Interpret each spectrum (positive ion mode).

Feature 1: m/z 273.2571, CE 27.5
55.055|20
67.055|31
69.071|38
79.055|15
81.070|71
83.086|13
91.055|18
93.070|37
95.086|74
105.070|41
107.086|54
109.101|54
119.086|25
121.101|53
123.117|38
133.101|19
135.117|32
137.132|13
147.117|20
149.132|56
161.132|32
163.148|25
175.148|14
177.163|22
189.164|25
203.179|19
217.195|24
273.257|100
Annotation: Composition C20H33+; not identified further. Confidence 1.00.
Peak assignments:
55.055 C4H7+
67.055 C5H7+
69.071 C5H9+
79.055 C6H7+
81.070 C6H9+
83.086 C6H11+
91.055 C7H7+
93.070 C7H9+
95.086 C7H11+
105.070 C8H9+
107.086 C8H11+
109.101 C8H13+
119.086 C9H11+
121.101 C9H13+
123.117 C9H15+
133.101 C10H13+
135.117 C10H15+
137.132 C10H17+
147.117 C11H15+
149.132 C11H17+
161.132 C12H17+
163.148 C12H19+
175.148 C13H19+ loss of C7H14
177.163 C13H21+ loss of C7H12
189.164 C14H21+ loss of C6H12
203.179 C15H23+ loss of C5H10
217.195 C16H25+ loss of C4H8
273.257 C20H33+ (precursor)

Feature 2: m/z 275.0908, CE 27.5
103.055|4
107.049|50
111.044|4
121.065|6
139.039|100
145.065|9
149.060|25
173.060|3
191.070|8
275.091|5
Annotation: Afzelechin, C15H14O5, [M+H]+, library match (level 2). SMILES Oc1ccc(C2Oc3cc(O)cc(O)c3CC2O)cc1. Compound class: Phenylpropanoids and polyketides > Flavonoids.
Peak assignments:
103.055 C8H7+
107.049 C7H7O+ hydroxybenzyl
111.044 C6H7O2+
121.065 C8H9O+
139.039 C7H7O3+
145.065 C10H9O+
149.060 C9H9O2+
173.060 C11H9O2+
191.070 C11H11O3+ loss of C4H4O2
275.091 C15H15O5+ (precursor)

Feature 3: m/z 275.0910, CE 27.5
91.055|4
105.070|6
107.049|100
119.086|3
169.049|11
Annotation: C15H14O5, seen as [M+H]+; assigned to phloretin, O=C(CCc1ccc(O)cc1)c1c(O)cc(O)cc1O. Confidence 0.90.
Structure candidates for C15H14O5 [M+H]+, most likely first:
phloretin, O=C(CCc1ccc(O)cc1)c1c(O)cc(O)cc1O (90%)
none of these (10%)
Peak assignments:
105.070 C8H9+
107.049 C7H7O+ hydroxybenzyl
169.049 C8H9O4+ (piece *CC(=O)c1c(O)cc(O)cc1O)

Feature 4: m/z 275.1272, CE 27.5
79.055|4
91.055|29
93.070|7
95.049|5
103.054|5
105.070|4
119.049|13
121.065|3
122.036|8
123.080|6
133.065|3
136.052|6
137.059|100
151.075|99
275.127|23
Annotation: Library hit: COc1cc(O)cc(CCc2ccc(O)c(OC)c2)c1; C16H18O4; [M+H]+.
Peak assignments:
79.055 C6H7+
91.055 C7H7+ benzyl/tropylium
93.070 C7H9+
95.049 C6H7O+
103.054 C8H7+
119.049 C8H7O+
121.065 C8H9O+
123.080 C8H11O+
133.065 C9H9O+
137.059 C8H9O2+
151.075 C9H11O2+
275.127 C16H19O4+ (precursor)

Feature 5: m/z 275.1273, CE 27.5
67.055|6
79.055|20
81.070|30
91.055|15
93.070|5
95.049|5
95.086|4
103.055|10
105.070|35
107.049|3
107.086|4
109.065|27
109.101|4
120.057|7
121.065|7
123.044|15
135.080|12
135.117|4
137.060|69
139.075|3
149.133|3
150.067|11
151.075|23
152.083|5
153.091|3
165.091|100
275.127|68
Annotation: Ion C16H19O4+, likely [M+H]+ of C16H18O4; structure open. Class: Stilbenes. Confidence 0.99.
Peak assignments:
67.055 C5H7+
79.055 C6H7+
81.070 C6H9+
91.055 C7H7+
93.070 C7H9+
95.049 C6H7O+
95.086 C7H11+
103.055 C8H7+
105.070 C8H9+
107.086 C8H11+
109.065 C7H9O+
109.101 C8H13+
121.065 C8H9O+
123.044 C7H7O2+
135.080 C9H11O+
137.060 C8H9O2+
150.067 C9H10O2+•
151.075 C9H11O2+
165.091 C10H13O2+
275.127 C16H19O4+ (precursor)

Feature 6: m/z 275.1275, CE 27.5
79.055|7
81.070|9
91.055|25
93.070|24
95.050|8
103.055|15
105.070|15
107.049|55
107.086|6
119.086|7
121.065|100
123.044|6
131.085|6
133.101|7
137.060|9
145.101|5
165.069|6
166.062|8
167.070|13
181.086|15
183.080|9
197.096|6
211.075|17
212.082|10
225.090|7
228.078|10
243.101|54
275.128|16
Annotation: Composition C16H19O4+; not identified further. Class: Stilbenes. Confidence 1.00.
Peak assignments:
79.055 C6H7+
81.070 C6H9+
91.055 C7H7+
93.070 C7H9+
95.050 C6H7O+
103.055 C8H7+
105.070 C8H9+
107.049 C7H7O+
107.086 C8H11+
119.086 C9H11+
121.065 C8H9O+
123.044 C7H7O2+
131.085 C10H11+
133.101 C10H13+
137.060 C8H9O2+
145.101 C11H13+
165.069 C13H9+
167.070 C9H11O3+
181.086 C10H13O3+ loss of C6H6O
183.080 C13H11O+ loss of C3H8O3
197.096 C14H13O+ loss of C2H6O3
211.075 C14H11O2+ loss of C2H8O2
225.090 C15H13O2+ loss of CH6O2
228.078 C14H12O3+•
243.101 C15H15O3+ loss of CH4O
275.128 C16H19O4+ (precursor)

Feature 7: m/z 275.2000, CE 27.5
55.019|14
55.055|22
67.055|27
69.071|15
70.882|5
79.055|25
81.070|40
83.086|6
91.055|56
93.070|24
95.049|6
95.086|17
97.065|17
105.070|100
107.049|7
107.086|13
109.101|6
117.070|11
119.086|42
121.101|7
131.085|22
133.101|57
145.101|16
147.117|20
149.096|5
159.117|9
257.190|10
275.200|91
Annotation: Composition C18H27O2+; not identified further. Class: Fatty Acyls. Confidence 1.00.
Peak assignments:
55.019 C3H3O+
55.055 C4H7+
67.055 C5H7+
69.071 C5H9+
79.055 C6H7+
81.070 C6H9+
83.086 C6H11+
91.055 C7H7+
93.070 C7H9+
95.049 C6H7O+
95.086 C7H11+
97.065 C6H9O+
105.070 C8H9+
107.049 C7H7O+
107.086 C8H11+
109.101 C8H13+
117.070 C9H9+
119.086 C9H11+
121.101 C9H13+
131.085 C10H11+
133.101 C10H13+
145.101 C11H13+
147.117 C11H15+
149.096 C10H13O+
159.117 C12H15+
257.190 C18H25O+ loss of H2O
275.200 C18H27O2+ (precursor)

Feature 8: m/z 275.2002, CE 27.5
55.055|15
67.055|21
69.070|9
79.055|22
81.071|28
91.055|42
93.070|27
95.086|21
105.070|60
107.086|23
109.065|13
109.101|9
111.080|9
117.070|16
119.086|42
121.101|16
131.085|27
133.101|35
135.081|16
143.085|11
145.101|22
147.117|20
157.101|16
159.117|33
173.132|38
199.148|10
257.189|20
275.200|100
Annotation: Composition C18H27O2+; not identified further. Class: Fatty Acyls. Confidence 1.00.
Peak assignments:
55.055 C4H7+
67.055 C5H7+
69.070 C5H9+
79.055 C6H7+
81.071 C6H9+
91.055 C7H7+
93.070 C7H9+
95.086 C7H11+
105.070 C8H9+
107.086 C8H11+
109.065 C7H9O+
109.101 C8H13+
111.080 C7H11O+
117.070 C9H9+
119.086 C9H11+
121.101 C9H13+
131.085 C10H11+
133.101 C10H13+
135.081 C9H11O+
143.085 C11H11+
145.101 C11H13+
147.117 C11H15+
157.101 C12H13+
159.117 C12H15+
173.132 C13H17+
199.148 C15H19+ loss of C3H8O2
257.189 C18H25O+ loss of H2O
275.200 C18H27O2+ (precursor)

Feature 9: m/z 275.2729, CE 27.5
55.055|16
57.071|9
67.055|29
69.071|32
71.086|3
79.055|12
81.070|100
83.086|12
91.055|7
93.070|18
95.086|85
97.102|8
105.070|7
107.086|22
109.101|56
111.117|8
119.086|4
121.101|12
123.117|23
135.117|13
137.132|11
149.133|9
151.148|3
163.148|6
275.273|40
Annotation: Composition C20H35+; not identified further. Confidence 1.00.
Structure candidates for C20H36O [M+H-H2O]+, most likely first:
icosa-9,11,14-trien-8-ol, CCCCCC=CCC=CC=CC(O)CCCCCCC (6%)
6R,7S-Epoxy-3Z,9Z-eicosadiene, CCC=CCC1OC1CC=CCCCCCCCCCC (4%)
none of these (90%)
Peak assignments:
55.055 C4H7+
57.071 C4H9+
67.055 C5H7+
69.071 C5H9+
79.055 C6H7+
81.070 C6H9+
83.086 C6H11+
91.055 C7H7+
93.070 C7H9+
95.086 C7H11+
97.102 C7H13+
105.070 C8H9+
107.086 C8H11+
109.101 C8H13+
111.117 C8H15+
119.086 C9H11+
121.101 C9H13+
123.117 C9H15+
135.117 C10H15+
137.132 C10H17+
149.133 C11H17+
163.148 C12H19+
275.273 C20H35+ (precursor)

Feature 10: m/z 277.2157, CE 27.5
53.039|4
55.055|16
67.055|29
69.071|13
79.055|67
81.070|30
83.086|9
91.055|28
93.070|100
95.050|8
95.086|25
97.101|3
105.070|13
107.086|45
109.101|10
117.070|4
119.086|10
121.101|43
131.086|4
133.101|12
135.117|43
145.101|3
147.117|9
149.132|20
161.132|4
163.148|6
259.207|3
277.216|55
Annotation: FA 18:3;O, C18H30O3, [M+H-H2O]+ (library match).
Peak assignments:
55.055 C4H7+
67.055 C5H7+
69.071 C5H9+
79.055 C6H7+
81.070 C6H9+
83.086 C6H11+
91.055 C7H7+
93.070 C7H9+
95.050 C6H7O+
95.086 C7H11+
97.101 C7H13+
105.070 C8H9+
107.086 C8H11+
109.101 C8H13+
117.070 C9H9+
119.086 C9H11+
121.101 C9H13+
131.086 C10H11+
133.101 C10H13+
135.117 C10H15+
145.101 C11H13+
147.117 C11H15+
149.132 C11H17+
161.132 C12H17+
163.148 C12H19+
277.216 C18H29O2+ (precursor)

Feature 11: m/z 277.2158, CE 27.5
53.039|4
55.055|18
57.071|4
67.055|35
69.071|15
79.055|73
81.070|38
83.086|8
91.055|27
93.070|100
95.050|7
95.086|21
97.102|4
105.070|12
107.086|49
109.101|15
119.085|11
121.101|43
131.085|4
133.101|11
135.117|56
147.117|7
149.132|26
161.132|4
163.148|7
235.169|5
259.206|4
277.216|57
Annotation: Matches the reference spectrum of FA 18:3;O: C18H30O3, ion [M+H-H2O]+.
Peak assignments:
55.055 C4H7+
57.071 C4H9+
67.055 C5H7+
69.071 C5H9+
79.055 C6H7+
81.070 C6H9+
83.086 C6H11+
91.055 C7H7+
93.070 C7H9+
95.050 C6H7O+
95.086 C7H11+
97.102 C7H13+
105.070 C8H9+
107.086 C8H11+
109.101 C8H13+
119.085 C9H11+
121.101 C9H13+
131.085 C10H11+
133.101 C10H13+
135.117 C10H15+
147.117 C11H15+
149.132 C11H17+
161.132 C12H17+
163.148 C12H19+
235.169 C15H23O2+ loss of C3H6
259.206 C18H27O+ loss of H2O
277.216 C18H29O2+ (precursor)

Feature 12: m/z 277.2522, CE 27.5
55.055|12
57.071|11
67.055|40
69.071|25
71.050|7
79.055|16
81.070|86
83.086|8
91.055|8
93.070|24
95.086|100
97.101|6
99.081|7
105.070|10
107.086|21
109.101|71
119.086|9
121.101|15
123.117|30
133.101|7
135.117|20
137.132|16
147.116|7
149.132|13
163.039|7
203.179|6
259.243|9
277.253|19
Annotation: Composition C19H33O+; not identified further. Confidence 1.00.
Peak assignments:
55.055 C4H7+
57.071 C4H9+
67.055 C5H7+
69.071 C5H9+
71.050 C4H7O+
79.055 C6H7+
81.070 C6H9+
83.086 C6H11+
91.055 C7H7+
93.070 C7H9+
95.086 C7H11+
97.101 C7H13+
99.081 C6H11O+
105.070 C8H9+
107.086 C8H11+
109.101 C8H13+
119.086 C9H11+
121.101 C9H13+
123.117 C9H15+
133.101 C10H13+
135.117 C10H15+
137.132 C10H17+
147.116 C11H15+
149.132 C11H17+
203.179 C15H23+ loss of C4H10O
259.243 C19H31+ loss of H2O
277.253 C19H33O+ (precursor)

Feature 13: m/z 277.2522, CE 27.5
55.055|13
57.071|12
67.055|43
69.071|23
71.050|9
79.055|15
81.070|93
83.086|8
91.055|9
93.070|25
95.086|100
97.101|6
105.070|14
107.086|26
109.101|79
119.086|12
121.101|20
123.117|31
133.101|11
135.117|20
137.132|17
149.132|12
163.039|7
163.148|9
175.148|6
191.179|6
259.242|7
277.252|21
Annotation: Composition C19H33O+; not identified further. Confidence 1.00.
Peak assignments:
55.055 C4H7+
57.071 C4H9+
67.055 C5H7+
69.071 C5H9+
71.050 C4H7O+
79.055 C6H7+
81.070 C6H9+
83.086 C6H11+
91.055 C7H7+
93.070 C7H9+
95.086 C7H11+
97.101 C7H13+
105.070 C8H9+
107.086 C8H11+
109.101 C8H13+
119.086 C9H11+
121.101 C9H13+
123.117 C9H15+
133.101 C10H13+
135.117 C10H15+
137.132 C10H17+
149.132 C11H17+
163.148 C12H19+
175.148 C13H19+
191.179 C14H23+ loss of C5H10O
259.242 C19H31+ loss of H2O
277.252 C19H33O+ (precursor)

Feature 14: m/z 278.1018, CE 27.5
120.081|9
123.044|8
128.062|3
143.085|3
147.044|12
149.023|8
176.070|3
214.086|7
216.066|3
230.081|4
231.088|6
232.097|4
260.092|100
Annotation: Ion C14H16NO5+, likely [M+H]+ of C14H15NO5; structure open. Confidence 0.92.
Peak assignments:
120.081 C8H10N+
123.044 C7H7O2+
147.044 C9H7O2+
149.023 C8H5O3+
214.086 C13H12NO2+ loss of CH2O2 + H2O
260.092 C14H14NO4+ loss of H2O

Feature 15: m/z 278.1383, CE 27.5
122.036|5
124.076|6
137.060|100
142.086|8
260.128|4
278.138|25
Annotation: Composition C15H20NO4+; not identified further. Class: Phenols. Confidence 0.99.
Peak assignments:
124.076 C7H10NO+
137.060 C8H9O2+
142.086 C7H12NO2+
260.128 C15H18NO3+ loss of H2O
278.138 C15H20NO4+ (precursor)

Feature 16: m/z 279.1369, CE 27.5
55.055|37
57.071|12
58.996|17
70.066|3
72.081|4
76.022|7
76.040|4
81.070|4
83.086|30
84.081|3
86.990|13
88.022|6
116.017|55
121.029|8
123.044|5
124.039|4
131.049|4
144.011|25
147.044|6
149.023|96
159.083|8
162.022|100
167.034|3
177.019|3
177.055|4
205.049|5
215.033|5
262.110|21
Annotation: Composition C11H23N2O4S+; not identified further. Class: Carboxylic acids and derivatives. Confidence 0.99.
Peak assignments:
55.055 C4H7+
57.071 C4H9+
58.996 C2H3S+
76.022 C2H6NS+
83.086 C6H11+
86.990 C3H3OS+
88.022 C3H6NS+
116.017 C4H6NOS+
121.029 C7H5O2+
123.044 C7H7O2+
124.039 C6H6NO2+
144.011 C5H6NO2S+
147.044 C9H7O2+
149.023 C8H5O3+
159.083 C8H15OS+
162.022 C5H8NO3S+
262.110 C11H20NO4S+ loss of NH3

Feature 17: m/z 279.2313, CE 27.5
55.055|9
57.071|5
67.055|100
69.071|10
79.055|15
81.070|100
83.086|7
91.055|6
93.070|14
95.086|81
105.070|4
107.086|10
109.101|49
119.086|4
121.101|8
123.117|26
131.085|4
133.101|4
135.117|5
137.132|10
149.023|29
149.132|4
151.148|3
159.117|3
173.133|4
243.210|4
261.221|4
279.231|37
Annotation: Composition C18H31O2+; not identified further. Class: Fatty Acyls. Confidence 1.00.
Peak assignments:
55.055 C4H7+
57.071 C4H9+
67.055 C5H7+
69.071 C5H9+
79.055 C6H7+
81.070 C6H9+
83.086 C6H11+
91.055 C7H7+
93.070 C7H9+
95.086 C7H11+
107.086 C8H11+
109.101 C8H13+
119.086 C9H11+
121.101 C9H13+
123.117 C9H15+
135.117 C10H15+
137.132 C10H17+
149.132 C11H17+
261.221 C18H29O+ loss of H2O
279.231 C18H31O2+ (precursor)

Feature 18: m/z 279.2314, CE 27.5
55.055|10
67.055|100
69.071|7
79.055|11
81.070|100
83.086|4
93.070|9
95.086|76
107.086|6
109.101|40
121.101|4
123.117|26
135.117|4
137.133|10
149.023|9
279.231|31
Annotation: Composition C18H31O2+; not identified further. Class: Fatty Acyls. Confidence 1.00.
Peak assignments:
55.055 C4H7+
67.055 C5H7+
69.071 C5H9+
79.055 C6H7+
81.070 C6H9+
83.086 C6H11+
93.070 C7H9+
95.086 C7H11+
107.086 C8H11+
109.101 C8H13+
123.117 C9H15+
137.133 C10H17+
279.231 C18H31O2+ (precursor)

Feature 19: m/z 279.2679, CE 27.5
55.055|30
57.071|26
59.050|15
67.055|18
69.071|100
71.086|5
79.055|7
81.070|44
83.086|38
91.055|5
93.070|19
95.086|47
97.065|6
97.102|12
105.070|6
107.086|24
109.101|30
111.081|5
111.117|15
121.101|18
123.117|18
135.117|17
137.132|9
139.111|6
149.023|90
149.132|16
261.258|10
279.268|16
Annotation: Composition C19H35O+; not identified further. Confidence 1.00.
Peak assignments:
55.055 C4H7+
57.071 C4H9+
59.050 C3H7O+
67.055 C5H7+
69.071 C5H9+
71.086 C5H11+
79.055 C6H7+
81.070 C6H9+
83.086 C6H11+
91.055 C7H7+
93.070 C7H9+
95.086 C7H11+
97.065 C6H9O+
97.102 C7H13+
105.070 C8H9+
107.086 C8H11+
109.101 C8H13+
111.081 C7H11O+
111.117 C8H15+
121.101 C9H13+
123.117 C9H15+
135.117 C10H15+
137.132 C10H17+
139.111 C9H15O+
149.132 C11H17+
261.258 C19H33+ loss of H2O
279.268 C19H35O+ (precursor)

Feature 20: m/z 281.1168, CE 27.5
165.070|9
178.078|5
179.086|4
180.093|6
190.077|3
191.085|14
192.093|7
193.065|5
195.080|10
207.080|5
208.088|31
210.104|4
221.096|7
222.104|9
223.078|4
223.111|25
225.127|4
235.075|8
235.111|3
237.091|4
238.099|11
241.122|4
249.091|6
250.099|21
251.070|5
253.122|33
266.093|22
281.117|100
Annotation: Composition C18H17O3+; not identified further. Confidence 0.99.
Peak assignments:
165.070 C13H9+
178.078 C14H10+•
179.086 C14H11+
180.093 C14H12+•
191.085 C15H11+ loss of C3H6O3
192.093 C15H12+•
193.065 C14H9O+ loss of C4H8O2
195.080 C14H11O+ loss of C4H6O2
207.080 C15H11O+ loss of C3H6O2
208.088 C15H12O+•
210.104 C15H14O+•
221.096 C16H13O+ loss of C2H4O2
222.104 C16H14O+•
223.111 C16H15O+ loss of C2H2O2
225.127 C16H17O+ loss of C2O2
235.075 C16H11O2+ loss of C2H6O
235.111 C17H15O+ loss of CH2O2
237.091 C16H13O2+ loss of C2H4O
238.099 C16H14O2+•
249.091 C17H13O2+ loss of CH4O
250.099 C17H14O2+•
251.070 C16H11O3+ loss of C2H6
253.122 C17H17O2+ loss of CO
266.093 C17H14O3+•
281.117 C18H17O3+ (precursor)

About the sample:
Organism listed for the study: Dioscorea bulbifera
Instrument: Q Exactive
Data set: Reference metabolome of Dioscorea bulbifera, several tissues, redundant spectra removed
